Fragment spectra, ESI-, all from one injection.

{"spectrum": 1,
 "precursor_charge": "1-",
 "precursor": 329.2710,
 "data": [[90.9328,12],[146.9230,10],[154.1551,3],[174.9553,16],[192.9294,6],[197.0609,19],[215.1101,5],[241.0511,15],[283.2654,100,"C18H35O2- loss of CH2O2"],[285.0405,7]]}
Annotation: Composition C19H37O4-; not identified further. RT = 6.3 min CE 25.

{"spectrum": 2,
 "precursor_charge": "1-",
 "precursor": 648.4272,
 "data": [[213.8372,80],[363.3282,100,"C24H43O2-"],[384.0825,19],[588.4038,42,"C31H59NO7P- loss of C2H4O2"],[621.9857,20]]}
Annotation: lysophosphatidylcholine; LPC 24:2; C32H62NO7P; [M+HCOO]-. RT = 4.4 min CE 25.

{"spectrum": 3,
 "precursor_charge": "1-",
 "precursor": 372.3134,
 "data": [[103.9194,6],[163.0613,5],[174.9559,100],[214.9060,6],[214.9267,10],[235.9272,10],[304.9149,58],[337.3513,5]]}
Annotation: No confident match or formula. RT = 3.8 min CE 25.

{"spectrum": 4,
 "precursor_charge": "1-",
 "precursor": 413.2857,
 "data": [[111.0559,6,"C5H7N2O-"],[115.9204,4],[177.9036,3],[190.9173,3],[266.2892,3],[276.9204,7],[335.3083,67,"C21H39N2O- loss of CH2O2S"],[367.2970,19,"C21H39N2O3- loss of CH2S"],[379.2983,100,"C22H39N2O3- loss of H2S"],[413.2820,14,"C22H41N2O3S- precursor"]]}
Annotation: Likely formula C22H42N2O3S ([M-H]-, ion C22H41N2O3S-). RT = 3.9 min CE 25.

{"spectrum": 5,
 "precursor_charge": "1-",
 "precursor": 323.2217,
 "data": [[102.9559,6],[106.9280,3],[174.9553,11],[186.9292,8],[186.9391,13],[214.1893,4],[254.9250,18],[255.2337,100,"C16H31O2- loss of CHNaO2"],[301.9042,3],[323.2213,32,"C17H32NaO4- precursor"]]}
Annotation: Composition C17H32NaO4-; not identified further. Another ion of the same compound would help confirm this. RT = 4.2 min CE 25.

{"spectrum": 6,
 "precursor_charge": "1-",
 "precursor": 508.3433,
 "data": [[174.9555,35],[196.0380,12,"C5H11NO5P-"],[301.9040,17],[304.9150,87],[311.2963,100,"C20H39O2- loss of C5H12NO5P"],[448.3575,11],[508.3456,40,"C25H51NO7P- precursor"]]}
Annotation: LPE 20:0, C25H52NO7P, [M-H]-; lysophosphatidylethanolamine by its class-specific fragments. RT = 4.3 min CE 25.

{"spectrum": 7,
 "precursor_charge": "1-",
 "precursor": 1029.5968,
 "data": [[92.9671,26],[112.9850,100,"C2F3O2-"],[193.1184,31],[882.8217,42]]}
Annotation: Composition C58H84F3O12-; not identified further. Class: Benzene and substituted derivatives. Another ion of the same compound would help confirm this. RT = 6.6 min CE 25.

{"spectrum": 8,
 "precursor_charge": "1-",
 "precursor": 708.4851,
 "data": [[154.1591,26],[199.1696,40],[213.1863,88,"C13H25O2-"],[227.2025,100,"C14H27O2-"],[241.2180,58,"C15H29O2-"],[242.9478,24],[255.2332,34,"C16H31O2-"],[648.4689,79]]}
Annotation: Likely formula C35H70NO8P ([M+HCOO]-, ion C36H71NO10P-). RT = 7.2 min CE 25.

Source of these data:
Source: Homo sapiens
Acquired on: ABI Sciex 6600 TripleTOF
Sample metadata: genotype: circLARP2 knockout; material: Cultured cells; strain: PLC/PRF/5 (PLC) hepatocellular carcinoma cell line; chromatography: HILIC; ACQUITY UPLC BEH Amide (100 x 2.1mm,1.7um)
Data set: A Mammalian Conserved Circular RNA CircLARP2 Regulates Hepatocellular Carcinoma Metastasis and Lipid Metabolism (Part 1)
